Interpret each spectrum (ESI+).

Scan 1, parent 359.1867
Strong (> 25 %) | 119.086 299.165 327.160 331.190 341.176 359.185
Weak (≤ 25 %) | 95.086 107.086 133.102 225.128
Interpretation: Ion formula C21H27O5+; adduct and structure open. Confidence 1.00. Eluted at 5.1 min.
Peak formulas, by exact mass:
- 95.086 = C7H11+
- 107.086 = C8H11+
- 119.086 = C9H11+
- 133.102 = C10H13+
- 225.128 = C16H17O+
- 299.165 = C19H23O3+ loss of C2H4O2
- 327.160 = C20H23O4+ loss of CH4O
- 341.176 = C21H25O4+ loss of H2O
- 359.185 = C21H27O5+ (precursor)

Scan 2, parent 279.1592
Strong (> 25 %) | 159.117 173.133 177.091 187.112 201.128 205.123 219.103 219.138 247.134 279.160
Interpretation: Ion formula C16H23O4+; adduct and structure open. Confidence 1.00. Eluted at 5.1 min.
Peak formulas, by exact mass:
- 159.117 = C12H15+
- 173.133 = C13H17+
- 177.091 = C11H13O2+
- 187.112 = C13H15O+ loss of C3H8O3
- 201.128 = C14H17O+ loss of C2H6O3
- 205.123 = C13H17O2+ loss of C3H6O2
- 219.103 = C13H15O3+ loss of C3H8O
- 219.138 = C14H19O2+ loss of C2H4O2
- 247.134 = C15H19O3+ loss of CH4O
- 279.160 = C16H23O4+ (precursor)

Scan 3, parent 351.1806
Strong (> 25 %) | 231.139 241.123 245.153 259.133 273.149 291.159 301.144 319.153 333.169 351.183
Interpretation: Ion formula C19H27O6+; adduct and structure open. Confidence 1.00. Eluted at 5.1 min.
Peak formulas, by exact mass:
- 231.139 = C15H19O2+
- 241.123 = C16H17O2+
- 259.133 = C16H19O3+ loss of C3H8O3
- 273.149 = C17H21O3+ loss of C2H6O3
- 291.159 = C17H23O4+ loss of C2H4O2
- 301.144 = C18H21O4+ loss of CH6O2
- 333.169 = C19H25O5+ loss of H2O
- 351.183 = C19H27O6+ (precursor)

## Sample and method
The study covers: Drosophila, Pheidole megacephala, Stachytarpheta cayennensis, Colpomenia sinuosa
MS platform: Q Exactive
Preparation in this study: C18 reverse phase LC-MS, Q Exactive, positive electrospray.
Sample: material: seawater dissolved organic matter; extract: methanol (100%); method: C18 reverse phase, positive mode, Q Exactive; latitude and longitude as deposited: 21.64 N, 158.06 W
Dataset: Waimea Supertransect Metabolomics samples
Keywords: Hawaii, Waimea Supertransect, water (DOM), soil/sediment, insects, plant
